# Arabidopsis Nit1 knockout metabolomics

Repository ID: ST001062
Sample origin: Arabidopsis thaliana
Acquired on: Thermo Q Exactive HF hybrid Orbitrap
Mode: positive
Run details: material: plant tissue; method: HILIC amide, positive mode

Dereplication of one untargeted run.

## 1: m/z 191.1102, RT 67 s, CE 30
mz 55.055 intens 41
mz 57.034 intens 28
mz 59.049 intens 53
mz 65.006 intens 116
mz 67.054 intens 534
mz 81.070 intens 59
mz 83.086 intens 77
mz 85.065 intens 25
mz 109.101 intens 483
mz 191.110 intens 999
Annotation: The ion is C9H19O2S+. (p = 0.99).
Fragment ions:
  55.055 C4H7+
  57.034 C3H5O+
  59.049 C3H7O+
  65.006 CH5OS+
  67.054 C5H7+
  81.070 C6H9+
  83.086 C6H11+
  85.065 C5H9O+
  109.101 C8H13+ (CH6O2S lost)
  191.110 C9H19O2S+ precursor

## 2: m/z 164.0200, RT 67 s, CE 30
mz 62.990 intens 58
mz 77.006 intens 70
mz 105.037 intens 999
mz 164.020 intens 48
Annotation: The ion is C5H10NOS2+. Likely class: Sulfoxides. (p = 1.00).
Fragment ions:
  62.990 CH3OS+
  77.006 C2H5OS+ (C3H5NS lost)
  105.037 C4H9OS+ (CHNS lost)
  164.020 C5H10NOS2+ precursor

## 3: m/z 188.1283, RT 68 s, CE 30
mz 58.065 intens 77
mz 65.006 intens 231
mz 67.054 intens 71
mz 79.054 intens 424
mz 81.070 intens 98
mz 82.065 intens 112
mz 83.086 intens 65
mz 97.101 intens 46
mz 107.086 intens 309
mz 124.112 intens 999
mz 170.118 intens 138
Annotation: Ion C9H18NO3+, likely [M+H]+ of C9H17NO3; structure open. (p = 0.95).
Fragment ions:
  58.065 C3H8N+
  67.054 C5H7+
  79.054 C6H7+
  81.070 C6H9+
  82.065 C5H8N+
  83.086 C6H11+
  97.101 C7H13+ (C2H5NO3 lost)
  107.086 C8H11+ (CH7NO3 lost)
  124.112 C8H14N+ (CH2O2 + H2O lost)
  170.118 C9H16NO2+ (H2O lost)

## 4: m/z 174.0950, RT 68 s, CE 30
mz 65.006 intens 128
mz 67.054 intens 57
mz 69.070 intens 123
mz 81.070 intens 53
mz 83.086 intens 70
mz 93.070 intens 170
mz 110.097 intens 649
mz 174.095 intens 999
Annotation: Ion C8H16NOS+, likely [M+H]+ of C8H15NOS; structure open. (p = 0.99).
Chance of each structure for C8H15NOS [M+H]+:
  Diptocarpilidine, C[S+]([O-])CCCCCCC#N (0.51)
  7-methylthioheptanonitrile oxide, CSCCCCCCC#[N+][O-] (0.15)
  none of these (0.34)
Fragment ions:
  65.006 CH5OS+
  67.054 C5H7+
  69.070 C5H9+
  81.070 C6H9+ (C2H7NOS lost)
  83.086 C6H11+ (C2H5NOS lost)
  93.070 C7H9+ (CH7NOS lost)
  110.097 C7H12N+ (CH4OS lost)
  174.095 C8H16NOS+ precursor

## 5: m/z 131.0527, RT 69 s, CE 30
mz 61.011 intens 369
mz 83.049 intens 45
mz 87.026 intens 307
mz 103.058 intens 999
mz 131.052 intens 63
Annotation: The ion is C6H11OS+. (p = 1.00).
Fragment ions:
  61.011 C2H5S+ (C4H6O lost)
  83.049 C5H7O+ (CH4S lost)
  87.026 C4H7S+ (C2H4O lost)
  103.058 C5H11S+ (CO lost)
  131.052 C6H11OS+ precursor

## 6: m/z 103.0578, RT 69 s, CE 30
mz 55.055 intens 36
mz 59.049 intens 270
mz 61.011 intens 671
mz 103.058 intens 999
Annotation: The ion is C5H11S+. (p = 0.98).
Fragment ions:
  55.055 C4H7+ (CH4S lost)
  61.011 C2H5S+ (C3H6 lost)
  103.058 C5H11S+ precursor

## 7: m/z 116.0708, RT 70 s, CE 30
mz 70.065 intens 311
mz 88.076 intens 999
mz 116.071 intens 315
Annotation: The ion is C5H10NO2+. (p = 0.99).
Chance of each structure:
  N-Formylmorpholine, O=CN1CCOCC1 as [M+H]+ (0.26)
  N-Lactoyl ethanolamine, CC(O)C(=O)NCCO as [M+H-H2O]+ (0.11)
  none of these (0.63)
Fragment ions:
  70.065 C4H8N+ (CH2O2 lost)
  88.076 C4H10NO+ (CO lost)
  116.071 C5H10NO2+ precursor

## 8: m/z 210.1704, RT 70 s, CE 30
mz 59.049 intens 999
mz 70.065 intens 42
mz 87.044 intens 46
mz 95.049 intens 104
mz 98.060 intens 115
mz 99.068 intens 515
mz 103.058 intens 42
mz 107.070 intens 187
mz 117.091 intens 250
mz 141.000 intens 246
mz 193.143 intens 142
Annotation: The ion is C9H24NO4+. Likely class: Organooxygen compounds. (p = 0.99).
Fragment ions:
  59.049 C3H7O+
  87.044 C4H7O2+
  95.049 C6H7O+
  107.070 C4H11O3+
  117.091 C6H13O2+ (C3H11NO2 lost)
  193.143 C9H21O4+ (NH3 lost)

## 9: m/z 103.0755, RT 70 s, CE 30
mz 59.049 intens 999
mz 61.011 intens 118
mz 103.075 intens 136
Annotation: The ion is C5H11O2+. (p = 1.00).
Chance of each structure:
  2,4-Dimethyl-1,3-dioxolane, CC1COC(C)O1 as [M+H]+ (0.17)
  2,2-dimethyl-1,3-dioxolane, CC1(C)OCCO1 as [M+H]+ (0.04)
  2-(2-Methoxyethoxy)ethanol, COCCOCCO as [M+H-H2O]+ (0.03)
  none of these (0.76)
Fragment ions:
  59.049 C3H7O+ (C2H4O lost)
  103.075 C5H11O2+ precursor

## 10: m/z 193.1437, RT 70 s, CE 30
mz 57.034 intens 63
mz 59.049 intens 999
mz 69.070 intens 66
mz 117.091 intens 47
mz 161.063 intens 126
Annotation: Ion C9H21O4+, likely [M+H]+ of C9H20O4; structure open. Likely class: Organooxygen compounds. (p = 0.94).
Chance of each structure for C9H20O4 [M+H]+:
  2-[2-(2-hydroxypropoxy)propoxy]propan-1-ol, CC(O)COC(C)COC(C)CO (0.34)
  3-[3-(3-hydroxypropoxy)propoxy]propan-1-ol, OCCCOCCCOCCCO (0.28)
  1-[2-(2-hydroxypropoxy)propoxy]propan-2-ol, CC(O)COCC(C)OCC(C)O (0.05)
  none of these (0.33)
Fragment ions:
  57.034 C3H5O+
  59.049 C3H7O+
  69.070 C5H9+
  117.091 C6H13O2+ (C3H8O2 lost)

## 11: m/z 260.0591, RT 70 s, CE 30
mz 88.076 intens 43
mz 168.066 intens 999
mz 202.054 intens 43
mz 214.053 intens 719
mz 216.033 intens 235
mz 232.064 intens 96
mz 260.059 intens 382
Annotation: The ion is C10H14NO5S+. Likely class: Carboxylic acids and derivatives. (p = 0.98).
Fragment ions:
  88.076 C4H10NO+
  168.066 C8H10NO3+ (C2H4O2S lost)
  202.054 C8H12NO3S+ (C2H2O2 lost)
  214.053 C9H12NO3S+ (CH2O2 lost)
  216.033 C8H10NO4S+ (C2H4O lost)
  232.064 C9H14NO4S+ (CO lost)
  260.059 C10H14NO5S+ precursor

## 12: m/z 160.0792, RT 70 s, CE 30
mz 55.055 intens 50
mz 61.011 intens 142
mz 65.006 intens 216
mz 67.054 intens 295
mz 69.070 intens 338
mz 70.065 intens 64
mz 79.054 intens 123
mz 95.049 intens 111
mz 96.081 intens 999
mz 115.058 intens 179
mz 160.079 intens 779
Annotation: The ion is C7H14NOS+. (p = 0.98).
Fragment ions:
  55.055 C4H7+
  61.011 C2H5S+ (C5H9NO lost)
  65.006 CH5OS+ (C6H9N lost)
  67.054 C5H7+ (C2H7NOS lost)
  69.070 C5H9+ (C2H5NOS lost)
  70.065 C4H8N+ (C3H6OS lost)
  79.054 C6H7+ (CH7NOS lost)
  95.049 C6H7O+ (CH7NS lost)
  96.081 C6H10N+ (CH4OS lost)
  115.058 C6H11S+ (CH3NO lost)
  160.079 C7H14NOS+ precursor

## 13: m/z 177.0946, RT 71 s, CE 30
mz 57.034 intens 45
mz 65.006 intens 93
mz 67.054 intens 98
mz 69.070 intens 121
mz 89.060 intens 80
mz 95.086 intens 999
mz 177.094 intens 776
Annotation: Ion C8H17O2S+, likely [M+H]+ of C8H16O2S; structure open. (p = 0.73).
Fragment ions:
  57.034 C3H5O+
  65.006 CH5OS+
  67.054 C5H7+
  69.070 C5H9+
  95.086 C7H11+ (CH6O2S lost)
  177.094 C8H17O2S+ precursor

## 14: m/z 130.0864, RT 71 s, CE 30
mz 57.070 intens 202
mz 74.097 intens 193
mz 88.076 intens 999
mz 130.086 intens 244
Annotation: The ion is C6H12NO2+. (p = 1.00).
Fragment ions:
  57.070 C4H9+ (C2H3NO2 lost)
  74.097 C4H12N+ (C2O2 lost)
  88.076 C4H10NO+ (C2H2O lost)
  130.086 C6H12NO2+ precursor

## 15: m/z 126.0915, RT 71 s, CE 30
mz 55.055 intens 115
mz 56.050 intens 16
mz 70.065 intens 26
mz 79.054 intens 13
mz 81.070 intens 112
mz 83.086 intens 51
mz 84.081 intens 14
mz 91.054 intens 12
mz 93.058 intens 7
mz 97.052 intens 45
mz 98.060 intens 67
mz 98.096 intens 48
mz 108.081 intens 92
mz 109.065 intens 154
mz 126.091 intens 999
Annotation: The ion is C7H12NO+. (p = 1.00).
Fragment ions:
  55.055 C4H7+ (C3H5NO lost)
  56.050 C3H6N+ (C4H6O lost)
  70.065 C4H8N+ (C3H4O lost)
  79.054 C6H7+ (CH5NO lost)
  81.070 C6H9+ (CH3NO lost)
  83.086 C6H11+ (HNCO lost)
  84.081 C5H10N+ (C2H2O lost)
  91.054 C7H7+ (H2O + NH3 lost)
  98.060 C5H8NO+ (C2H4 lost)
  98.096 C6H12N+ (CO lost)
  108.081 C7H10N+ (H2O lost)
  109.065 C7H9O+ (NH3 lost)
  126.091 C7H12NO+ precursor

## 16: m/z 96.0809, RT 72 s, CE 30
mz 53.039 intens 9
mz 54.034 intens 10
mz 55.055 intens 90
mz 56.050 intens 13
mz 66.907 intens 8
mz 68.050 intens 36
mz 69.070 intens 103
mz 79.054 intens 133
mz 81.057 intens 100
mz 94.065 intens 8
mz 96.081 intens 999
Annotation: The ion is C6H10N+. May be an in-source fragment. (p = 1.00).
Fragment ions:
  53.039 C4H5+ (C2H5N lost)
  54.034 C3H4N+ (C3H6 lost)
  55.055 C4H7+ (C2H3N lost)
  56.050 C3H6N+ (C3H4 lost)
  68.050 C4H6N+ (C2H4 lost)
  69.070 C5H9+ (HCN lost)
  79.054 C6H7+ (NH3 lost)
  96.081 C6H10N+ precursor

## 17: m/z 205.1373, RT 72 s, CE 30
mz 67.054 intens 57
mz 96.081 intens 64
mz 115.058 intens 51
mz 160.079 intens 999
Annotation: Best ion formula, uncertain: C9H21N2OS+. (p = 0.83).
Fragment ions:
  67.054 C5H7+
  96.081 C6H10N+
  115.058 C6H11S+ (C3H10N2O lost)
  160.079 C7H14NOS+ (C2H7N lost)

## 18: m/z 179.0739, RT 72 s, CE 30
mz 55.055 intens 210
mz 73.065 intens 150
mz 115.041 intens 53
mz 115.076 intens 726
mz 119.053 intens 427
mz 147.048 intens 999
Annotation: Ion C7H15O3S+, likely [M+H]+ of C7H14O3S; structure open. (p = 0.99).
Chance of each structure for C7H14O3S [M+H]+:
  methyl 5-methylsulfinylpentanoate, COC(=O)CCCCS(C)=O (0.43)
  none of these (0.57)
Fragment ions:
  55.055 C4H7+
  73.065 C4H9O+
  115.076 C6H11O2+ (CH4OS lost)
  119.053 C5H11OS+ (C2H4O2 lost)
  147.048 C6H11O2S+ (CH4O lost)
